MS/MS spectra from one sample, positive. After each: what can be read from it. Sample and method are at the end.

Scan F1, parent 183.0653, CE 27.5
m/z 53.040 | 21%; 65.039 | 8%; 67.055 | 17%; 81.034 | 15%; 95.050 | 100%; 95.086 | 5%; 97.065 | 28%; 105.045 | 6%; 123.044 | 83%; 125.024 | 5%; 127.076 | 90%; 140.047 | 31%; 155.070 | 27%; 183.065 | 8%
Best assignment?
Level 3: C9H10O4 | [M+H]+ | Syringaldehyde or isomer | COc1cc(C=O)cc(OC)c1O.
Peak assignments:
53.040 C4H5+
65.039 C5H5+
67.055 C5H7+
81.034 C5H5O+
95.050 C6H7O+
123.044 C7H7O2+
125.024 C6H5O3+
140.047 C7H8O3+•
155.070 C8H11O3+
183.065 C9H11O4+ (precursor)

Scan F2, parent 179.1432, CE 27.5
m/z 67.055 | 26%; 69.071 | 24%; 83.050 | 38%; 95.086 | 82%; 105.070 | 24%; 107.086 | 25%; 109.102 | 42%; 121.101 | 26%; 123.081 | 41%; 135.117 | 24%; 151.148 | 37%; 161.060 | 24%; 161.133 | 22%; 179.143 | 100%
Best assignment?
The ion is C12H19O+.
Peak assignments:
67.055 C5H7+
69.071 C5H9+
83.050 C5H7O+
95.086 C7H11+
105.070 C8H9+
107.086 C8H11+
109.102 C8H13+
121.101 C9H13+
123.081 C8H11O+
135.117 C10H15+
151.148 C11H19+
161.133 C12H17+
179.143 C12H19O+ (precursor)

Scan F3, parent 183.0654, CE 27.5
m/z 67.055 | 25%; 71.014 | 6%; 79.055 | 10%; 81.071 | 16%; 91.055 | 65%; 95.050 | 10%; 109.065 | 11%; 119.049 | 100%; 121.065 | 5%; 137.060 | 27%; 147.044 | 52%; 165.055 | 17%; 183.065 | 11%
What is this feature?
Ion C9H11O4+, likely [M+H]+ of C9H10O4; structure open.
Peak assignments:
67.055 C5H7+
71.014 C3H3O2+
79.055 C6H7+
81.071 C6H9+
91.055 C7H7+
95.050 C6H7O+
109.065 C7H9O+
119.049 C8H7O+
121.065 C8H9O+
137.060 C8H9O2+
147.044 C9H7O2+
165.055 C9H9O3+
183.065 C9H11O4+ (precursor)
Chance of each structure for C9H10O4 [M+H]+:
8-hydroxy-2,10-dioxatricyclo[5.3.1.04,11]undec-4-en-6-one, O=C1C=C2COC3OCC(O)C1C23: 0.07
6-(hydroxymethyl)-6,8a-dihydro-4aH-pyrano[3,2-b]pyran-2-one, O=C1C=CC2OC(CO)C=CC2O1: 0.04
none of these: 0.89

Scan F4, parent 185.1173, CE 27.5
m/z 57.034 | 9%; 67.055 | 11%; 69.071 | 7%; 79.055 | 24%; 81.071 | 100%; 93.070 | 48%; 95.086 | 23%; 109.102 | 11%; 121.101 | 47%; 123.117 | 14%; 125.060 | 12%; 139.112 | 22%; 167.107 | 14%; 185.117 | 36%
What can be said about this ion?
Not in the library, but it fragments like Terrein (CCCC1CC(=O)C(=O)C1=O) offset by +30.0470 = +C2H6. Likely C10H16O3, observed as [M+H]+. Treat the relationship as a lead only.
Peak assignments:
57.034 C3H5O+
67.055 C5H7+
79.055 C6H7+
81.071 C6H9+
93.070 C7H9+
95.086 C7H11+
109.102 C8H13+
121.101 C9H13+
123.117 C9H15+
139.112 C9H15O+
167.107 C10H15O2+
185.117 C10H17O3+ (precursor)

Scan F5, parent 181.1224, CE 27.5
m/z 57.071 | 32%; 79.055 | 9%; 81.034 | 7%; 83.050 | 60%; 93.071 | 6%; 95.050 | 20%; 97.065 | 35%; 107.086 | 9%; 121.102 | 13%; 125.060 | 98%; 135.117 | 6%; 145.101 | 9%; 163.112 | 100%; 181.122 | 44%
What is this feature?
The ion is C11H17O2+.
Peak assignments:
57.071 C4H9+
79.055 C6H7+
81.034 C5H5O+
83.050 C5H7O+
93.071 C7H9+
95.050 C6H7O+
97.065 C6H9O+
107.086 C8H11+
121.102 C9H13+
125.060 C7H9O2+
135.117 C10H15+
145.101 C11H13+
163.112 C11H15O+
181.122 C11H17O2+ (precursor)

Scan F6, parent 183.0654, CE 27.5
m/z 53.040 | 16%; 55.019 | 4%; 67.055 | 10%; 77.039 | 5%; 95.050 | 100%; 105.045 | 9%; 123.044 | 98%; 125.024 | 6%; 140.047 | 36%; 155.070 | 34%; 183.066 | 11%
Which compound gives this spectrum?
C9H10O4, seen as [M+H]+. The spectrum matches Syringaldehyde, COc1cc(C=O)cc(OC)c1O (MSI level 2).
Peak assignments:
53.040 C4H5+
55.019 C3H3O+
67.055 C5H7+
77.039 C6H5+ phenyl
95.050 C6H7O+
123.044 C7H7O2+
125.024 C6H5O3+
140.047 C7H8O3+•
155.070 C8H11O3+
183.066 C9H11O4+ (precursor)

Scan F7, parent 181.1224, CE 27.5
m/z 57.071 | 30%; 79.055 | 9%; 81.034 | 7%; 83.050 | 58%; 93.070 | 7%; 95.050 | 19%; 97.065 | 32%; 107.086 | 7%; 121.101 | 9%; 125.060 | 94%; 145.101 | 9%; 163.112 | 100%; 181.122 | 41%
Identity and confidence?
The ion is C11H17O2+.
Peak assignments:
57.071 C4H9+
79.055 C6H7+
81.034 C5H5O+
83.050 C5H7O+
93.070 C7H9+
95.050 C6H7O+
97.065 C6H9O+
107.086 C8H11+
121.101 C9H13+
125.060 C7H9O2+
145.101 C11H13+
163.112 C11H15O+
181.122 C11H17O2+ (precursor)

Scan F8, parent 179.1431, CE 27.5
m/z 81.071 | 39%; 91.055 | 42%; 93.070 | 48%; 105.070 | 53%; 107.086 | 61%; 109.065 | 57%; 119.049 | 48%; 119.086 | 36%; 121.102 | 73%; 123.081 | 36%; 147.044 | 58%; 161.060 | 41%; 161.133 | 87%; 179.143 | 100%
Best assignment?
The ion is C12H19O+.
Peak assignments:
81.071 C6H9+
91.055 C7H7+
93.070 C7H9+
105.070 C8H9+
107.086 C8H11+
109.065 C7H9O+
119.086 C9H11+
121.102 C9H13+
123.081 C8H11O+
161.133 C12H17+
179.143 C12H19O+ (precursor)

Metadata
Study organism: Forsythia viridissima
Mass spectrometer: Q Exactive
Title: Reference metabolome of Forsythia viridissima, several tissues, redundant spectra removed
